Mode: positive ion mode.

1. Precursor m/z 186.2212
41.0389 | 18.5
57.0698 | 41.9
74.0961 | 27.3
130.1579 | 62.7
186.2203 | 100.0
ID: Ion formula C12H28N+; adduct and structure open. Class: Organonitrogen compounds. (p = 1.00).
Fragment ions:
186.2203: precursor
130.1579: C8H20N+ (loss of C4H8)
74.0961: C4H12N+ (loss of C8H16)
57.0698: C4H9+ (loss of C8H19N)
41.0389: C3H5+ (loss of C9H23N)

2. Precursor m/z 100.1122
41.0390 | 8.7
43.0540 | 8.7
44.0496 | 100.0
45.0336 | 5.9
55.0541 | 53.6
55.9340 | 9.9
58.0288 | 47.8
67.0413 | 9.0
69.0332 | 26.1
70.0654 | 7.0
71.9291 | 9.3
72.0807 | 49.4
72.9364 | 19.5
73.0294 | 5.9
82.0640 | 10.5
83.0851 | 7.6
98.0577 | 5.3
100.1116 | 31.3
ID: Ion C6H14N+, likely [M+H]+ of C6H13N; structure open. (p = 0.97).
Fragment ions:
100.1116: precursor
83.0851: C6H11+ (loss of NH3)
72.0807: C4H10N+ (loss of C2H4)
70.0654: C4H8N+ (loss of C2H6)
55.0541: C4H7+ (loss of C2H7N)
44.0496: C2H6N+ (loss of C4H8)
43.0540: C3H7+ (loss of C3H7N)
41.0390: C3H5+ (loss of C3H9N)
Structure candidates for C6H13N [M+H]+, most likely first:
13% CC1CCCCN1
6% Cyclohexylamine, NC1CCCCC1
3% 2,5-dimethylpyrrolidine, CC1CCC(C)N1
78% none of these

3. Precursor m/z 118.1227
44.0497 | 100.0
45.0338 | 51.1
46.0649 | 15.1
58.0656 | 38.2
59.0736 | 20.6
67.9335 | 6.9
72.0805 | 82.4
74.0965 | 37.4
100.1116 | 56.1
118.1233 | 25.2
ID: N,N-Diethylethanolamine, C6H15NO, [M+H]+, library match (level 2). SMILES CCN(CC)CCO. Belongs to Organonitrogen compounds. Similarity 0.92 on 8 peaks.
Fragment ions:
118.1233: precursor
100.1116: C6H14N+ (loss of H2O)
74.0965: C4H12N+ (loss of C2H4O)
72.0805: C4H10N+ (loss of C2H6O)
58.0656: C3H8N+ (loss of C3H8O)
46.0649: C2H8N+ (loss of C4H8O)
45.0338: C2H5O+ (loss of C4H11N)
44.0497: C2H6N+ (loss of C4H10O)

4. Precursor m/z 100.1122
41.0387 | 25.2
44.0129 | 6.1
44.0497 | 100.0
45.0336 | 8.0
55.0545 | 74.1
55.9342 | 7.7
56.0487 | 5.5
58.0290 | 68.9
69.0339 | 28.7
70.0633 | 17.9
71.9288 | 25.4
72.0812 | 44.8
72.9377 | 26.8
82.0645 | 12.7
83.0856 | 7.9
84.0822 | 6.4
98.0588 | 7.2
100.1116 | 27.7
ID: Ion C6H14N+, likely [M+H]+ of C6H13N; structure open. (p = 0.96).
Fragment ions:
100.1116: precursor
83.0856: C6H11+ (loss of NH3)
72.0812: C4H10N+ (loss of C2H4)
56.0487: C3H6N+ (loss of C3H8)
55.0545: C4H7+ (loss of C2H7N)
44.0497: C2H6N+ (loss of C4H8)
41.0387: C3H5+ (loss of C3H9N)
Structure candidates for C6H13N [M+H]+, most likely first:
13% CC1CCCCN1
6% Cyclohexylamine, NC1CCCCC1
3% 2,5-dimethylpyrrolidine, CC1CCC(C)N1
78% none of these

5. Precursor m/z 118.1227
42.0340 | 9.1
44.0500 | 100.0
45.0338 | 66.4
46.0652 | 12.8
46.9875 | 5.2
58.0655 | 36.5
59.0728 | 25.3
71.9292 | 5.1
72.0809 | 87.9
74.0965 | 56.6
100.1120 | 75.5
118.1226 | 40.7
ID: Putatively N,N-Diethylethanolamine (C6H15NO, [M+H]+): CCN(CC)CCO Stereochemistry is not determined. Class: Organonitrogen compounds. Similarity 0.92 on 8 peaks.
Fragment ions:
118.1226: precursor
100.1120: C6H14N+ (loss of H2O)
74.0965: C4H12N+ (loss of C2H4O)
72.0809: C4H10N+ (loss of C2H6O)
58.0655: C3H8N+ (loss of C3H8O)
46.0652: C2H8N+ (loss of C4H8O)
45.0338: C2H5O+ (loss of C4H11N)
44.0500: C2H6N+ (loss of C4H10O)

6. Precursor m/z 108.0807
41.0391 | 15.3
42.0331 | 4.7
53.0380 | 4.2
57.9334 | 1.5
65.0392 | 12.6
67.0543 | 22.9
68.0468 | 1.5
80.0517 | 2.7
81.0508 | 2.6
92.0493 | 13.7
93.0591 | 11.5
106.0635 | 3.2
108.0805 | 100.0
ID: [M+H]+ of 2,6-Dimethylpyridine (C7H9N); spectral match. Cc1cccc(C)n1. Class: Organoheterocyclic compounds / Pyridines and derivatives. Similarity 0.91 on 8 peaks.
Fragment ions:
108.0805: precursor
92.0493: C6H6N+ (loss of CH4)
67.0543: C5H7+ (loss of C2H3N)
65.0392: C5H5+ (loss of C2H5N)
42.0331: C2H4N+ (loss of C5H6)
41.0391: C3H5+ (loss of C4H5N)

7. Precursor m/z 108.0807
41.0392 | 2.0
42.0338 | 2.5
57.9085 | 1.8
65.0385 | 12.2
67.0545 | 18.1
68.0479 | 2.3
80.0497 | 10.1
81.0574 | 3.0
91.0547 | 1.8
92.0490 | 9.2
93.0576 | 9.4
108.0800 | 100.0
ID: [M+H]+ of 2,6-Dimethylpyridine (C7H9N); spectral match. Cc1cccc(C)n1. Belongs to Organoheterocyclic compounds / Pyridines and derivatives. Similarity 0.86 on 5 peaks.
Fragment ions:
108.0800: precursor
93.0576: C6H7N+•
92.0490: C6H6N+ (loss of CH4)
80.0497: C5H6N+ (loss of C2H4)
67.0545: C5H7+ (loss of C2H3N)
65.0385: C5H5+ (loss of C2H5N)

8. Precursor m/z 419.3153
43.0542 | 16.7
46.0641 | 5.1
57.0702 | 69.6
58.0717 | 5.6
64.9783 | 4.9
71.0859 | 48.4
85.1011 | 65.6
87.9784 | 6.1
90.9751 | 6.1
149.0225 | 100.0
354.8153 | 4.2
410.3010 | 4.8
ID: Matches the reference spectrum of Bis(3,5,5-trimethylhexyl) phthalate. Formula C26H42O4, ion [M+H]+, structure CC(CCOC(=O)c1ccccc1C(=O)OCCC(C)CC(C)(C)C)CC(C)(C)C. Ambiguous: Maxacalcitol (C=C1C(=CC=C2CCCC3(C)C2CCC3C(C)OCCC(C)(C)O)CC(O)CC1O) fits too. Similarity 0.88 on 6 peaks.
Fragment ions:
149.0225: C8H5O3+
85.1011: C6H13+
71.0859: C5H11+
57.0702: C4H9+
43.0542: C3H7+

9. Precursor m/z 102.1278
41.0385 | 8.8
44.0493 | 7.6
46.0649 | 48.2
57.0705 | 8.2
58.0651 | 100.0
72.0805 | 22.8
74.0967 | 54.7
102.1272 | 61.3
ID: Ion formula C6H16N+; adduct and structure open. Class: Organonitrogen compounds. (p = 1.00).
Fragment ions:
102.1272: precursor
74.0967: C4H12N+ (loss of C2H4)
72.0805: C4H10N+ (loss of C2H6)
58.0651: C3H8N+ (loss of C3H8)
57.0705: C4H9+ (loss of C2H7N)
46.0649: C2H8N+ (loss of C4H8)
44.0493: C2H6N+ (loss of C4H10)
41.0385: C3H5+ (loss of C3H11N)

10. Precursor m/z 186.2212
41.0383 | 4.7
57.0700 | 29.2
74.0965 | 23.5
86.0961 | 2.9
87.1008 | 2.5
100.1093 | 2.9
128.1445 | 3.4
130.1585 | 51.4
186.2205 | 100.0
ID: Ion formula C12H28N+; adduct and structure open. Class: Organonitrogen compounds. (p = 1.00).
Fragment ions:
186.2205: precursor
130.1585: C8H20N+ (loss of C4H8)
86.0961: C5H12N+ (loss of C7H16)
74.0965: C4H12N+ (loss of C8H16)
57.0700: C4H9+ (loss of C8H19N)
41.0383: C3H5+ (loss of C9H23N)

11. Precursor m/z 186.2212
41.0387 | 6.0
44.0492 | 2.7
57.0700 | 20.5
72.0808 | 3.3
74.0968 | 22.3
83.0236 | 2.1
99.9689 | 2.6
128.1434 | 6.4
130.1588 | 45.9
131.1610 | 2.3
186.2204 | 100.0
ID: Ion formula C12H28N+; adduct and structure open. Class: Organonitrogen compounds. (p = 1.00).
Fragment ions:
186.2204: precursor
130.1588: C8H20N+ (loss of C4H8)
128.1434: C8H18N+ (loss of C4H10)
74.0968: C4H12N+ (loss of C8H16)
72.0808: C4H10N+ (loss of C8H18)
57.0700: C4H9+ (loss of C8H19N)
44.0492: C2H6N+ (loss of C10H22)
41.0387: C3H5+ (loss of C9H23N)

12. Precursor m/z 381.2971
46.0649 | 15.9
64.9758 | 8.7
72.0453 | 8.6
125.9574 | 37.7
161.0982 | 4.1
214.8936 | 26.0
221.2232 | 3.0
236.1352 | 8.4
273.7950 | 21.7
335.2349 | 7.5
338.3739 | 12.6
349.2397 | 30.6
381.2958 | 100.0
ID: No annotation.

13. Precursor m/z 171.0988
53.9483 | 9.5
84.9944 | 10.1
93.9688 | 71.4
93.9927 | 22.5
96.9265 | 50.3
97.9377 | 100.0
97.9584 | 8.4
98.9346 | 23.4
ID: No confident match or formula.

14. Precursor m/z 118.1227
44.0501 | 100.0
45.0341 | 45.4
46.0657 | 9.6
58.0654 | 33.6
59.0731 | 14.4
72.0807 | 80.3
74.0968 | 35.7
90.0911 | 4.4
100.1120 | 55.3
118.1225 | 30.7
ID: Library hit: N,N-Diethylethanolamine; C6H15NO; [M+H]+; CCN(CC)CCO. Class: Organonitrogen compounds. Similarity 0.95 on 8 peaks.
Fragment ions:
118.1225: precursor
100.1120: C6H14N+ (loss of H2O)
74.0968: C4H12N+ (loss of C2H4O)
72.0807: C4H10N+ (loss of C2H6O)
58.0654: C3H8N+ (loss of C3H8O)
46.0657: C2H8N+ (loss of C4H8O)
45.0341: C2H5O+ (loss of C4H11N)
44.0501: C2H6N+ (loss of C4H10O)

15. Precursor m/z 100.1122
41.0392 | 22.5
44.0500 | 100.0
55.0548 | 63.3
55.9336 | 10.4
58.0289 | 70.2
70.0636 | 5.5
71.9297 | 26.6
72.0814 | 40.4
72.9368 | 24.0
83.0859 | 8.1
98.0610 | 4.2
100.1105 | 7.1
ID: Ion C6H14N+, likely [M+H]+ of C6H13N; structure open. (p = 0.97).
Fragment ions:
83.0859: C6H11+ (loss of NH3)
72.0814: C4H10N+ (loss of C2H4)
55.0548: C4H7+ (loss of C2H7N)
44.0500: C2H6N+ (loss of C4H8)
41.0392: C3H5+ (loss of C3H9N)
Structure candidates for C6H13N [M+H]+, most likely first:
13% CC1CCCCN1
6% Cyclohexylamine, NC1CCCCC1
3% 2,5-dimethylpyrrolidine, CC1CCC(C)N1
78% none of these

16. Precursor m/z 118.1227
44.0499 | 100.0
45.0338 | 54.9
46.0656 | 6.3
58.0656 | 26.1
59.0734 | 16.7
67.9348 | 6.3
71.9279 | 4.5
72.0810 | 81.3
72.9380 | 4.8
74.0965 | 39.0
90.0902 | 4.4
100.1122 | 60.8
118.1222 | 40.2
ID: N,N-Diethylethanolamine, C6H15NO, [M+H]+, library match (level 2). SMILES CCN(CC)CCO. Belongs to Organic nitrogen compounds / Organonitrogen compounds. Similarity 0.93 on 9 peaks.
Fragment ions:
118.1222: precursor
100.1122: C6H14N+ (loss of H2O)
74.0965: C4H12N+ (loss of C2H4O)
72.0810: C4H10N+ (loss of C2H6O)
58.0656: C3H8N+ (loss of C3H8O)
46.0656: C2H8N+ (loss of C4H8O)
45.0338: C2H5O+ (loss of C4H11N)
44.0499: C2H6N+ (loss of C4H10O)

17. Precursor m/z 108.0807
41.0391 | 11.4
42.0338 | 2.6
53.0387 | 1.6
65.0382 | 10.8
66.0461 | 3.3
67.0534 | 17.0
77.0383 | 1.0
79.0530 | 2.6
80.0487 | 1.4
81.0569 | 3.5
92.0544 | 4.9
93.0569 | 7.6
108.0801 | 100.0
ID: C7H9N, [M+H]+: 2,6-Dimethylpyridine or an isomer (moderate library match). Cc1cccc(C)n1 Could also be 3,5-Dimethylpyridine (Cc1cncc(C)c1). (Pyridines and derivatives). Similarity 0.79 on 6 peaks.
Fragment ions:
108.0801: precursor
93.0569: C6H7N+•
80.0487: C5H6N+ (loss of C2H4)
67.0534: C5H7+ (loss of C2H3N)
65.0382: C5H5+ (loss of C2H5N)

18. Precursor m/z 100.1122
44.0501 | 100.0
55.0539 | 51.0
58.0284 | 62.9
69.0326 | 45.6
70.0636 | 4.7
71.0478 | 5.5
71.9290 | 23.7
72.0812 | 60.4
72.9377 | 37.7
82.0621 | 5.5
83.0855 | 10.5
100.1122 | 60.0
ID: Ion C6H14N+, likely [M+H]+ of C6H13N; structure open. (p = 0.97).
Fragment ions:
100.1122: precursor
83.0855: C6H11+ (loss of NH3)
72.0812: C4H10N+ (loss of C2H4)
55.0539: C4H7+ (loss of C2H7N)
44.0501: C2H6N+ (loss of C4H8)
Structure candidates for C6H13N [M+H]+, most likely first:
13% CC1CCCCN1
6% Cyclohexylamine, NC1CCCCC1
3% 2,5-dimethylpyrrolidine, CC1CCC(C)N1
78% none of these

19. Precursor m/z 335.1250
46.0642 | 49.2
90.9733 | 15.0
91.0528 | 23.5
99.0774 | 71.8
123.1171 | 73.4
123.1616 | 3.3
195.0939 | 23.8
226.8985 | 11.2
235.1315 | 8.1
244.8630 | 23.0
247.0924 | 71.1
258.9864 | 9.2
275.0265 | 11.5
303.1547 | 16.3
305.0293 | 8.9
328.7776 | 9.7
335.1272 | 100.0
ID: No confident match or formula.

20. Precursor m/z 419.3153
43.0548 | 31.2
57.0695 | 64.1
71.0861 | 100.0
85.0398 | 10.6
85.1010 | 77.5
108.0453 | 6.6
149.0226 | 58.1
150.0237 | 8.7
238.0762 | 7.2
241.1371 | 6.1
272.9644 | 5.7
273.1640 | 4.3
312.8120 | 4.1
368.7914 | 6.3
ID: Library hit: Bis(3,5,5-trimethylhexyl) phthalate; C26H42O4; [M+H]+; CC(CCOC(=O)c1ccccc1C(=O)OCCC(C)CC(C)(C)C)CC(C)(C)C. Stereochemistry is not determined. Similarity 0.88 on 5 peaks.
Fragment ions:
149.0226: C8H5O3+
85.1010: C6H13+
71.0861: C5H11+
57.0695: C4H9+
43.0548: C3H7+

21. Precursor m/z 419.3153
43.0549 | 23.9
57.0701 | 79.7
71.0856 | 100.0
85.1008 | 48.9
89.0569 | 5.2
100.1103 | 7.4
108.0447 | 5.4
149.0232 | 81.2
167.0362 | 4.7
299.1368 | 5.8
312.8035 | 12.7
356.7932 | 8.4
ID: [M+H]+, C26H42O4, CC(CCOC(=O)c1ccccc1C(=O)OCCC(C)CC(C)(C)C)CC(C)(C)C, Bis(3,5,5-trimethylhexyl) phthalate [level 2] Could also be Diisononyl phthalate (CC(C)CCCCCCOC(=O)c1ccccc1C(=O)OCCCCCCC(C)C). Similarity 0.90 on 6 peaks.
Fragment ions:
149.0232: C8H5O3+
85.1008: C6H13+
71.0856: C5H11+
57.0701: C4H9+
43.0549: C3H7+

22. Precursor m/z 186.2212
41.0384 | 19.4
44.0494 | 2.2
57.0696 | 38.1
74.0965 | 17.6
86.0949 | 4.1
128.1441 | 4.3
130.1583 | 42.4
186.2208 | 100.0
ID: Ion formula C12H28N+; adduct and structure open. Class: Organonitrogen compounds. (p = 1.00).
Fragment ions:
186.2208: precursor
130.1583: C8H20N+ (loss of C4H8)
74.0965: C4H12N+ (loss of C8H16)
57.0696: C4H9+ (loss of C8H19N)
44.0494: C2H6N+ (loss of C10H22)
41.0384: C3H5+ (loss of C9H23N)

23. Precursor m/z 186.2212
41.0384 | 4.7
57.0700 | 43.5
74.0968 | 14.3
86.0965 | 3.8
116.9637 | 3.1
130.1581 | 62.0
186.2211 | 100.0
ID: Ion formula C12H28N+; adduct and structure open. Class: Organonitrogen compounds. (p = 1.00).
Fragment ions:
186.2211: precursor
130.1581: C8H20N+ (loss of C4H8)
86.0965: C5H12N+ (loss of C7H16)
74.0968: C4H12N+ (loss of C8H16)
57.0700: C4H9+ (loss of C8H19N)
41.0384: C3H5+ (loss of C9H23N)

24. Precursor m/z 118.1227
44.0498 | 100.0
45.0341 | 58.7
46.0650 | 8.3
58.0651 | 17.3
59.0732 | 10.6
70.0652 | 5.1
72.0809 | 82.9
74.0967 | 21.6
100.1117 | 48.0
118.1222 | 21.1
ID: Neutral formula C6H15NO ([M+H]+); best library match N,N-Diethylethanolamine, SMILES CCN(CC)CCO. Stereochemistry is not determined. Belongs to Organic nitrogen compounds / Organonitrogen compounds. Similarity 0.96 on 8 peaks.
Fragment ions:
118.1222: precursor
100.1117: C6H14N+ (loss of H2O)
74.0967: C4H12N+ (loss of C2H4O)
72.0809: C4H10N+ (loss of C2H6O)
70.0652: C4H8N+ (loss of C2H8O)
58.0651: C3H8N+ (loss of C3H8O)
46.0650: C2H8N+ (loss of C4H8O)
45.0341: C2H5O+ (loss of C4H11N)
44.0498: C2H6N+ (loss of C4H10O)

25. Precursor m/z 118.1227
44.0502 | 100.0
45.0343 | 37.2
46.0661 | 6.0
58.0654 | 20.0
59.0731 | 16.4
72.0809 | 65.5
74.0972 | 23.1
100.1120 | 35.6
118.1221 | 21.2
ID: [M+H]+ of N,N-Diethylethanolamine (C6H15NO); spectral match. N(CC)(CC)CCO. (Organic nitrogen compounds > Organonitrogen compounds). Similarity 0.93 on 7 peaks.
Fragment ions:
118.1221: precursor
100.1120: C6H14N+ (loss of H2O)
74.0972: C4H12N+ (loss of C2H4O)
72.0809: C4H10N+ (loss of C2H6O)
58.0654: C3H8N+ (loss of C3H8O)
45.0343: C2H5O+ (loss of C4H11N)
44.0502: C2H6N+ (loss of C4H10O)

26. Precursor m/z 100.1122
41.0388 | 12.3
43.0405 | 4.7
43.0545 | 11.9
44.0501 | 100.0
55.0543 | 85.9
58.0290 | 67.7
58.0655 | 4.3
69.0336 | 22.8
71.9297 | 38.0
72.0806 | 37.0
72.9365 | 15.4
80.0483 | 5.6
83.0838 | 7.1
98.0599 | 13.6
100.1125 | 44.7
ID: Ion C6H14N+, likely [M+H]+ of C6H13N; structure open. (p = 0.97).
Fragment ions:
100.1125: precursor
72.0806: C4H10N+ (loss of C2H4)
58.0655: C3H8N+ (loss of C3H6)
55.0543: C4H7+ (loss of C2H7N)
44.0501: C2H6N+ (loss of C4H8)
43.0545: C3H7+ (loss of C3H7N)
41.0388: C3H5+ (loss of C3H9N)
Structure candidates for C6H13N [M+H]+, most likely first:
13% CC1CCCCN1
6% Cyclohexylamine, NC1CCCCC1
3% 2,5-dimethylpyrrolidine, CC1CCC(C)N1
78% none of these

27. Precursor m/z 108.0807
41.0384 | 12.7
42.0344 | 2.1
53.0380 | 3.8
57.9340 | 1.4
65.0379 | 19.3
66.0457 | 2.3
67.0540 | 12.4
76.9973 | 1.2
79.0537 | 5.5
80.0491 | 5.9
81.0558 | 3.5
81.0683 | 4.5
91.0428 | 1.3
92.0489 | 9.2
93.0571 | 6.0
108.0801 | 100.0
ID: Level 2: 2,6-Dimethylpyridine | C7H9N | [M+H]+ | Cc1cccc(C)n1. Class: Organoheterocyclic compounds > Pyridines and derivatives. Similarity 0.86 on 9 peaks.
Fragment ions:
108.0801: precursor
93.0571: C6H7N+•
92.0489: C6H6N+ (loss of CH4)
80.0491: C5H6N+ (loss of C2H4)
79.0537: C6H7+ (loss of CH3N)
67.0540: C5H7+ (loss of C2H3N)
65.0379: C5H5+ (loss of C2H5N)
42.0344: C2H4N+ (loss of C5H6)
41.0384: C3H5+ (loss of C4H5N)

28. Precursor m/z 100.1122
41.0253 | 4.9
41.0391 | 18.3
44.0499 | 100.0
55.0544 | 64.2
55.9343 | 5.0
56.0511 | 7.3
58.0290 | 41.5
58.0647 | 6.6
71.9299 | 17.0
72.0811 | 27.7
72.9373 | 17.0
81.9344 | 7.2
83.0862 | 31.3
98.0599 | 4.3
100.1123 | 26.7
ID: Ion C6H14N+, likely [M+H]+ of C6H13N; structure open. (p = 0.97).
Fragment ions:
100.1123: precursor
83.0862: C6H11+ (loss of NH3)
72.0811: C4H10N+ (loss of C2H4)
58.0647: C3H8N+ (loss of C3H6)
55.0544: C4H7+ (loss of C2H7N)
44.0499: C2H6N+ (loss of C4H8)
41.0391: C3H5+ (loss of C3H9N)
Structure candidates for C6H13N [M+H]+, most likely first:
13% CC1CCCCN1
6% Cyclohexylamine, NC1CCCCC1
3% 2,5-dimethylpyrrolidine, CC1CCC(C)N1
78% none of these

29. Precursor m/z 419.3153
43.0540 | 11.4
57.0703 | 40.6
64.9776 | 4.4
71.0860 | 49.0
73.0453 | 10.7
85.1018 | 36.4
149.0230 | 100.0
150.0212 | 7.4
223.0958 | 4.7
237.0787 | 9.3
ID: [M+H]+ of Bis(3,5,5-trimethylhexyl) phthalate (C26H42O4); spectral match. CC(CCOC(=O)c1ccccc1C(=O)OCCC(C)CC(C)(C)C)CC(C)(C)C No standard was run, so an isomer is possible. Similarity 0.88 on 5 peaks.
Fragment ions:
149.0230: C8H5O3+
85.1018: C6H13+
71.0860: C5H11+
57.0703: C4H9+
43.0540: C3H7+

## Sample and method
Species: Homo sapiens
Acquired on: 6545 Q-TOF LC/MS
Study: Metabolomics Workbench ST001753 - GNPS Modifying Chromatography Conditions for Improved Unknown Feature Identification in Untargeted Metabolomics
Tags: GNPS
